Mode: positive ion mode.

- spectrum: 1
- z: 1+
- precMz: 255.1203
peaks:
    255.120 <100%> [precursor]
    89.060 <15%> [C4H9O2+]
    250.939 <12%>
    232.928 <10%>
    84.960 <9%>
    239.149 <8%>
    133.086 <7%>
    81.070 <7%> [C6H9+]
    213.923 <6%>
    204.934 <6%>
    176.939 <5%>
    95.086 <5%> [C7H11+]
    69.070 <4%> [C5H9+]
    135.117 <4%> [C10H15+]
    121.101 <4%>
    237.111 <4%> [C11H18NaO4+ (H2O lost)]
    111.080 <4%> [C7H11O+]
    97.101 <4%> [C7H13+]
    57.070 <4%> [C4H9+]
    93.070 <4%> [C7H9+]
    158.928 <4%>
    83.086 <2%> [C6H11+]
//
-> Likely formula C11H20O5 ([M+Na]+, ion C11H20NaO5+). Retention 48 s.

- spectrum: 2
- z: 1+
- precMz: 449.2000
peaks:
    167.070 <100%> [C9H11O3+]
    213.112 <98%> [C11H17O4+]
    163.076 <54%> [C10H11O2+]
    195.102 <46%> [C11H15O3+]
    287.148 <24%> [C14H23O6+]
    107.049 <15%> [C7H7O+]
    211.097 <8%> [C11H15O4+]
    179.071 <8%> [C10H11O3+]
    135.081 <7%>
    121.065 <7%> [C8H9O+]
    209.078 <6%>
    193.087 <6%> [C11H13O3+]
    85.029 <6%> [C4H5O2+]
    447.345 <6%>
    197.081 <5%> [C10H13O4+]
    263.090 <5%>
    97.028 <5%> [C5H5O2+]
    155.070 <4%> [C8H11O3+]
    82.074 <3%>
    324.936 <3%>
    139.076 <3%>
//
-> Likely formula C20H32O11 ([M+H]+, ion C20H33O11+). Retention 123 s.
Possible structures for C20H32O11 [M+H]+ (probability): 8% COc1cc(CCCO)cc(OC)c1OC(CO)COC1OC(CO)C(O)C(O)C1O (in silico); 4% COc1cc(OC(CO)COC2OC(CO)C(O)C(O)C2O)c(OC)cc1CCCO; 88% something else

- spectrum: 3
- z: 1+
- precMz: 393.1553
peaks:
    197.081 <100%> [C10H13O4+]
    151.039 <90%> [C8H7O3+]
    125.060 <77%> [C7H9O2+]
    179.070 <55%> [C10H11O3+]
    73.029 <47%> [C3H5O2+]
    149.024 <29%> [C8H5O3+]
    150.027 <16%>
    137.060 <10%> [C8H9O2+]
    393.150 <10%> [precursor]
    107.049 <8%> [C7H7O+]
    99.044 <8%> [C5H7O2+]
    250.078 <7%>
    71.086 <7%> [C5H11+]
    151.076 <6%> [C9H11O2+]
    149.060 <5%> [C9H9O2+]
    125.097 <3%>
    109.065 <3%>
    57.071 <3%>
    193.062 <3%>
    95.049 <2%>
    71.050 <2%>
    81.070 <2%>
//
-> The ion is C20H25O8+. Class: Organooxygen compounds. Retention 130 s.

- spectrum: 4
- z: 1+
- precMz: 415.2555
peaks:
    86.097 <100%> [C5H12N+]
    143.118 <23%> [C7H15N2O+]
    256.166 <15%> [C12H22N3O3+]
    114.055 <6%> [C5H8NO2+]
    284.161 <5%> [C13H22N3O4+]
    171.077 <5%> [C7H11N2O3+]
    209.117 <4%>
    99.044 <3%>
    171.113 <3%>
    245.070 <3%>
    69.070 <2%>
    87.100 <2%>
//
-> Likely formula C19H34N4O6 ([M+H]+, ion C19H35N4O6+). Class: Polypeptides. Retention 170 s.

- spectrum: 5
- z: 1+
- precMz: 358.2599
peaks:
    183.102 <100%> [C10H15O3+]
    295.190 <81%> [C17H27O4+ (C2H9NO lost)]
    125.096 <64%>
    99.044 <58%> [C5H7O2+]
    151.039 <58%> [C8H7O3+]
    195.102 <53%> [C11H15O3+]
    153.091 <52%> [C9H13O2+]
    305.174 <47%>
    323.186 <46%>
    277.180 <45%> [C17H25O3+ (C2H11NO2 lost)]
    167.107 <44%> [C10H15O2+]
    165.091 <41%> [C10H13O2+]
    137.060 <40%> [C8H9O2+]
    107.086 <40%> [C8H11+]
    111.081 <38%> [C7H11O+]
    71.049 <36%> [C4H7O+]
    95.086 <35%> [C7H11+]
    109.065 <35%> [C7H9O+]
    149.096 <34%> [C10H13O+]
    95.049 <31%> [C6H7O+]
    123.081 <31%>
    59.050 <29%> [C3H7O+]
//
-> The ion is C19H36NO5+. Retention 188 s.

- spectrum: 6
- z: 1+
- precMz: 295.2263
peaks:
    177.164 <100%>
    121.101 <80%>
    209.117 <68%>
    211.076 <66%>
    95.086 <63%> [C7H11+]
    107.086 <58%> [C8H11+]
    81.070 <49%> [C6H9+]
    135.117 <48%> [C10H15+]
    69.070 <43%> [C5H9+]
    93.070 <43%> [C7H9+]
    277.216 <39%> [C18H29O2+ (H2O lost)]
    125.096 <38%>
    109.101 <36%> [C8H13+]
    149.133 <31%> [C11H17+]
    123.081 <30%>
    67.055 <27%> [C5H7+]
    125.060 <23%>
    99.080 <22%> [C6H11O+]
    99.044 <22%>
    83.086 <22%> [C6H11+]
    119.086 <22%> [C9H11+]
    127.112 <21%> [C8H15O+]
//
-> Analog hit: FA 18:3;O2 | [M+H-H2O]+ | delta +2.0157 | +H2. 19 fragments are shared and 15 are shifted. That gives C18H31O3+. The formula is firmer than the structure. Retention 258 s.

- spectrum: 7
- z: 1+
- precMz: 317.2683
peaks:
    95.086 <100%> [C7H11+]
    271.205 <96%>
    83.086 <96%> [C6H11+]
    97.101 <95%> [C7H13+]
    69.070 <94%> [C5H9+]
    81.070 <78%> [C6H9+]
    147.117 <62%> [C11H15+]
    109.101 <62%> [C8H13+]
    57.070 <57%> [C4H9+]
    245.226 <49%> [C18H29+ (H8O4 lost)]
    133.101 <46%>
    253.195 <44%>
    161.133 <44%> [C12H17+]
    111.117 <44%> [C8H15+]
    107.086 <43%> [C8H11+]
    121.101 <40%>
    263.237 <40%> [C18H31O+ (3 H2O lost)]
    67.055 <38%> [C5H7+]
    123.117 <34%> [C9H15+]
    119.086 <33%> [C9H11+]
    93.070 <32%> [C7H9+]
    55.055 <30%> [C4H7+]
//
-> Likely formula C18H36O4 ([M+H]+, ion C18H37O4+). Class: Fatty Acyls. Retention 300 s.

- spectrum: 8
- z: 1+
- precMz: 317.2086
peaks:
    317.209 <100%> [precursor]
    109.101 <11%> [C8H13+]
    81.070 <11%> [C6H9+]
    95.086 <11%> [C7H11+]
    271.206 <9%>
    71.050 <8%> [C4H7O+]
    97.101 <7%> [C7H13+]
    83.086 <6%> [C6H11+]
    69.070 <5%> [C5H9+]
    147.080 <4%> [C10H11O+]
    299.200 <4%> [C18H28NaO2+ (H2O lost)]
    67.055 <4%> [C5H7+]
    123.117 <4%> [C9H15+]
    57.070 <3%> [C4H9+]
    253.195 <3%>
    281.284 <3%>
    121.101 <3%>
    107.086 <3%> [C8H11+]
    71.086 <3%> [C5H11+]
    135.117 <2%> [C10H15+]
    111.117 <2%> [C8H15+]
    93.070 <2%> [C7H9+]
//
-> The ion is C18H30NaO3+. Another ion of the same compound would help confirm this. Retention 316 s.

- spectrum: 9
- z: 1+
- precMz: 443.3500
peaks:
    95.086 <100%> [C7H11+]
    81.070 <82%> [C6H9+]
    109.101 <73%> [C8H13+]
    69.070 <63%> [C5H9+]
    425.305 <62%>
    121.101 <50%>
    107.086 <47%> [C8H11+]
    135.117 <46%> [C10H15+]
    83.086 <46%> [C6H11+]
    97.101 <42%>
    93.070 <40%> [C7H9+]
    97.065 <38%> [C6H9O+]
    57.070 <37%> [C4H9+]
    71.086 <35%>
    123.117 <34%> [C9H15+]
    125.060 <33%> [C7H9O2+]
    133.101 <33%>
    147.117 <30%> [C11H15+]
    425.348 <30%>
    149.133 <30%> [C11H17+]
    119.086 <29%> [C9H11+]
    55.055 <25%> [C4H7+]
//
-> Level 3: related to the [M+H]+ ion of 11-oxo-alpha-amyrin, CC1CCC2(C)CCC3(C)C(=CC(=O)C4C5(C)CCC(O)C(C)(C)C5CCC43C)C2C1C, with +O -CH2 (+1.9793 Da). 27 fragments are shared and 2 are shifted. That gives C29H46O3 ([M+H]+). Treat the relationship as a lead only. Retention 332 s.

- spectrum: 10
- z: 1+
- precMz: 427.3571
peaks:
    427.358 <100%> [precursor]
    409.346 <38%> [C29H45O+ (H2O lost)]
    95.086 <30%> [C7H11+]
    109.101 <25%> [C8H13+]
    81.070 <23%> [C6H9+]
    121.101 <18%>
    69.070 <17%> [C5H9+]
    123.117 <13%> [C9H15+]
    83.086 <13%> [C6H11+]
    107.086 <13%> [C8H11+]
    135.117 <12%> [C10H15+]
    147.117 <11%> [C11H15+]
    57.070 <10%> [C4H9+]
    97.101 <10%> [C7H13+]
    71.086 <10%> [C5H11+]
    133.101 <9%>
    173.096 <8%> [C12H13O+]
    93.070 <8%> [C7H9+]
    145.102 <8%> [C11H13+]
    161.133 <8%> [C12H17+]
    159.117 <8%> [C12H15+]
    369.316 <8%>
//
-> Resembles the [M+H-H2O]+ spectrum of 7alpha-Hydroxycholesterol (CC(C)CCCC(C)C1CCC2C3C(O)C=C4CC(O)CCC4(C)C3CCC12C, m/z 385.3465); the precursor differs by +C2H2O. 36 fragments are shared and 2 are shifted. That gives C29H47O2+. The link is tentative. Retention 362 s.

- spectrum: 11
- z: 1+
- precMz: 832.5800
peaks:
    184.073 <100%> [C5H15NO4P+]
    86.097 <22%> [C5H12N+]
    146.982 <14%>
    185.077 <8%>
    649.517 <5%>
    125.000 <4%> [C2H6O4P+]
    95.086 <4%>
    283.019 <3%>
    104.107 <3%>
    81.070 <3%>
//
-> Likely formula C48H82NO8P ([M+H]+, ion C48H83NO8P+). Class: Glycerophospholipids. Retention 463 s.

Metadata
Species: Homo sapiens
MS platform: Q Exactive
Run details: clinical group: healthy; extract: ethanol-water (9:1); material: nasal cavity; method: C18 positive ESI, Q Exactive
Dataset: Amerindians UrbanizationGradient
Accession: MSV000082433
